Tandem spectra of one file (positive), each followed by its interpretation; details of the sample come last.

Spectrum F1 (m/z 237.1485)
STRONG (>20%)	89.0603 / 90.0637 / 107.0707 [C4H11O3+ loss of C10H10] / 108.0740 / 113.0237 [C5H5O3+ loss of C9H16] / 121.1014 [C9H13+ loss of C5H8O3] / 133.1013 [C10H13+ loss of C4H8O3] / 149.1326 [C11H17+ loss of C3H4O3] / 173.1326 [C13H17+ loss of CH2O2 + H2O] / 177.1274 [C12H17O+ loss of C2H4O2] / 191.1433 [C13H19O+ loss of CH2O2] / 219.1381 [C14H19O2+ loss of H2O] / 237.1480 [precursor]
MEDIUM (5-20%)	159.1170 [C12H15+ loss of C2H6O3]
Annotation: Composition C14H21O3+; not identified further. Estimated probability 1.00. tR 566 s.

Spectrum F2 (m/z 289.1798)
STRONG (>20%)	175.0754 [C11H11O2+ loss of C7H14O] / 231.1385 [C15H19O2+ loss of C3H6O] / 233.1175 [C14H17O3+ loss of C4H8] / 243.1744 [C17H23O+ loss of CH2O2] / 271.1696 [C18H23O2+ loss of H2O] / 289.1798 [precursor]
MEDIUM (5-20%)	81.0705 [C6H9+] / 109.1017 [C8H13+ loss of C10H12O3] / 145.1012 / 159.1169 [C12H15+ loss of C6H10O3] / 171.1172 [C13H15+ loss of C5H10O3] / 187.1120 [C13H15O+ loss of C5H10O2] / 229.1229 [C15H17O2+ loss of C3H8O] / 229.1586 [C16H21O+ loss of C2H4O2]
Annotation: Composition C18H25O3+; not identified further. Estimated probability 0.98. tR 567 s.
Ranked candidates for C18H24O3 [M+H]+: 0.19 CC(=O)C=CC=C(C)C=CC1=C(C)C(=O)C(O)CC1(C)C; 0.81 none of these

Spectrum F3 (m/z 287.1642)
STRONG (>20%)	229.1224 [C15H17O2+ loss of C3H6O] / 287.1635 [precursor]
MEDIUM (5-20%)	121.1015 [C9H13+ loss of C9H10O3] / 133.1014 [C10H13+ loss of C8H10O3] / 149.0964 [C10H13O+ loss of C8H10O2] / 157.1013 [C12H13+ loss of C6H10O3] / 159.1170 [C12H15+ loss of C6H8O3] / 183.1169 [C14H15+ loss of C4H8O3] / 187.1118 [C13H15O+ loss of C5H8O2] / 199.1488 [C15H19+ loss of C3H4O3] / 211.1120 [C15H15O+ loss of C3H8O2] / 227.1431 [C16H19O+ loss of C2H4O2] / 241.1589 [C17H21O+ loss of CH2O2] / 269.1537 [C18H21O2+ loss of H2O]
Annotation: Composition C18H23O3+; not identified further. Estimated probability 1.00. tR 568 s.

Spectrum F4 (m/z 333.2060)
STRONG (>20%)	95.0861 [C7H11+] / 107.0860 [C8H11+] / 119.0857 [C9H11+] / 145.1012 / 157.1011 [C12H13+ loss of C8H16O4] / 159.1169 [C12H15+ loss of C8H14O4] / 171.1170 [C13H15+ loss of C7H14O4] / 269.1898 / 287.1649 [C18H23O3+ loss of C2H6O] / 287.2010 [C19H27O2+ loss of CH2O2] / 297.1861 [C20H25O2+ loss of 2 H2O] / 315.1593 / 315.1963 [C20H27O3+ loss of H2O] / 333.2065 [precursor]
Annotation: Composition C20H29O4+; not identified further. Estimated probability 1.00. tR 569 s.

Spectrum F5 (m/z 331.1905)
STRONG (>20%)	107.0859 [C8H11+] / 171.1168 [C13H15+ loss of C7H12O4] / 185.1325 [C14H17+ loss of C6H10O4] / 271.1692 [C18H23O2+ loss of C2H4O2] / 285.1849 [C19H25O2+ loss of CH2O2] / 295.1693 [C20H23O2+ loss of 2 H2O] / 313.1801 [C20H25O3+ loss of H2O] / 331.1903 [precursor]
MEDIUM (5-20%)	119.0854 [C9H11+] / 145.1013 / 157.1013 [C12H13+ loss of C8H14O4] / 225.1637 [C17H21+ loss of C3H6O4] / 255.1377 / 267.1747 [C19H23O+ loss of CH2O2 + H2O]
Annotation: Composition C20H27O4+; not identified further. Estimated probability 1.00. tR 569 s.

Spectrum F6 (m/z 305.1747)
STRONG (>20%)	95.0861 [C7H11+] / 107.0861 [C8H11+ loss of C10H14O4] / 119.0859 [C9H11+ loss of C9H14O4] / 133.1013 [C10H13+ loss of C8H12O4] / 157.1015 [C12H13+ loss of C6H12O4] / 159.1170 [C12H15+ loss of C6H10O4] / 171.1170 [C13H15+ loss of C5H10O4] / 173.9589 / 241.1587 [C17H21O+ loss of CH2O2 + H2O] / 245.1541 [C16H21O2+ loss of C2H4O2] / 259.1695 [C17H23O2+ loss of CH2O2] / 287.1645 [C18H23O3+ loss of H2O] / 287.2010 / 305.1753 [precursor]
Annotation: Composition C18H25O4+; not identified further. Estimated probability 0.99. tR 570 s.
Ranked candidates for C18H24O4 [M+H]+: 0.20 C=C1CCC(C2CC(=O)OC2=O)C(=O)CCC2C1CC2(C)C; 0.08 Tanzawaic acid F, CC1C=CC2CC(C(=O)O)CC(C)C2C1C=CC=CC(=O)O; 0.72 none of these

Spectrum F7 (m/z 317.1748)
STRONG (>20%)	119.0856 [C9H11+ loss of C10H14O4] / 123.0808 [C8H11O+ loss of C11H14O3] / 145.1012 / 159.1172 [C12H15+ loss of C7H10O4] / 171.1171 [C13H15+ loss of C6H10O4] / 201.0915 [C13H13O2+ loss of C6H12O2] / 211.1482 [C16H19+ loss of C3H6O4] / 253.1590 [C18H21O+ loss of CH2O2 + H2O] / 257.1538 [C17H21O2+ loss of C2H4O2] / 271.1696 [C18H23O2+ loss of CH2O2] / 281.1537 [C19H21O2+ loss of 2 H2O] / 299.1642 [C19H23O3+ loss of H2O] / 299.2004 / 317.1749 [precursor]
Annotation: Composition C19H25O4+; not identified further. Estimated probability 1.00. tR 572 s.
Ranked candidates for C19H24O4 [M+H]+: 0.06 CC1=C2C=C3CCC4C(C)(C)OC(=O)CC4(C)C3CC2OC1=O; 0.04 gibberellin A9, C=C1CC23CC1CCC2C12CCCC(C)(C(=O)O1)C2C3C(=O)O; 0.90 none of these

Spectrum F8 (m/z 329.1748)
STRONG (>20%)	129.0185 [C5H5O4+] / 139.0027 / 157.0132
MEDIUM (5-20%)	91.0548 [C7H7+] / 111.0080 [C5H3O3+] / 185.0810 [C9H13O4+ loss of C11H12] / 311.1636 / 329.1734 [precursor]
WEAK (<5%)	98.9847 / 149.0236 / 217.0344 / 269.1531 / 283.1691 / 284.2018
Annotation: Composition C20H25O4+; not identified further. Estimated probability 0.99. tR 572 s.

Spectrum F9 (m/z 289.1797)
STRONG (>20%)	175.0756 [C11H11O2+ loss of C7H14O] / 233.1173 [C14H17O3+ loss of C4H8] / 243.1745 [C17H23O+ loss of CH2O2] / 271.1692 [C18H23O2+ loss of H2O] / 289.1795 [precursor]
MEDIUM (5-20%)	109.1016 [C8H13+ loss of C10H12O3] / 145.1015 / 159.1168 [C12H15+ loss of C6H10O3] / 171.1168 [C13H15+ loss of C5H10O3] / 173.0961 / 187.1120 [C13H15O+ loss of C5H10O2] / 229.1231 [C15H17O2+ loss of C3H8O] / 229.1587 [C16H21O+ loss of C2H4O2] / 231.1379 [C15H19O2+ loss of C3H6O]
Annotation: Composition C18H25O3+; not identified further. Estimated probability 0.97. tR 573 s.

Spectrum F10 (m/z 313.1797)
STRONG (>20%)	253.1226 [C17H17O2+ loss of C3H8O] / 253.1590 [C18H21O+ loss of C2H4O2] / 267.1746 [C19H23O+ loss of CH2O2] / 295.1700 [C20H23O2+ loss of H2O] / 313.1803 [precursor]
MEDIUM (5-20%)	95.0861 [C7H11+] / 107.0860 [C8H11+] / 133.1013 [C10H13+ loss of C10H12O3] / 171.1166 [C13H15+ loss of C7H10O3] / 211.1111 / 211.1469 / 225.1274 [C16H17O+ loss of C4H8O2] / 267.1400 / 295.1337
Annotation: Composition C20H25O3+; not identified further. Estimated probability 0.99. tR 574 s.

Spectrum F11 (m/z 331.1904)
STRONG (>20%)	271.1697 [C18H23O2+ loss of C2H4O2] / 285.1850 [C19H25O2+ loss of CH2O2] / 313.1801 [C20H25O3+ loss of H2O] / 331.1906 [precursor]
MEDIUM (5-20%)	107.0860 [C8H11+] / 119.0861 [C9H11+] / 157.1010 [C12H13+ loss of C8H14O4] / 171.1169 [C13H15+ loss of C7H12O4] / 183.1175 [C14H15+ loss of C6H12O4] / 185.1329 [C14H17+ loss of C6H10O4] / 219.1144 / 253.1597 [C18H21O+ loss of C2H6O3] / 267.1747 [C19H23O+ loss of CH2O2 + H2O] / 295.1702 [C20H23O2+ loss of 2 H2O]
Annotation: Composition C20H27O4+; not identified further. Estimated probability 1.00. tR 575 s.

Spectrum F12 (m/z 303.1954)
STRONG (>20%)	95.0861 [C7H11+] / 119.0857 [C9H11+ loss of C10H16O3] / 133.1013 [C10H13+ loss of C9H14O3] / 243.1381 [C16H19O2+ loss of C3H8O] / 257.1541 [C17H21O2+ loss of C2H6O] / 257.1907 [C18H25O+ loss of CH2O2] / 285.1491 / 285.1853 [C19H25O2+ loss of H2O] / 303.1958 [precursor]
MEDIUM (5-20%)	107.0860 [C8H11+ loss of C11H16O3] / 109.1016 [C8H13+ loss of C11H14O3] / 157.1010 [C12H13+ loss of C7H14O3] / 159.1168 [C12H15+ loss of C7H12O3] / 197.1326 [C15H17+ loss of C4H10O3]
Annotation: Composition C19H27O3+; not identified further. Estimated probability 1.00. tR 576 s.

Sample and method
Source given for the study: environmental samples
Acquired on: Q Exactive
Preparation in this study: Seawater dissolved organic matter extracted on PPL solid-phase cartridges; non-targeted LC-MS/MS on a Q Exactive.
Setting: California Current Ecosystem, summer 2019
Extract: PPL solid-phase extraction
Material: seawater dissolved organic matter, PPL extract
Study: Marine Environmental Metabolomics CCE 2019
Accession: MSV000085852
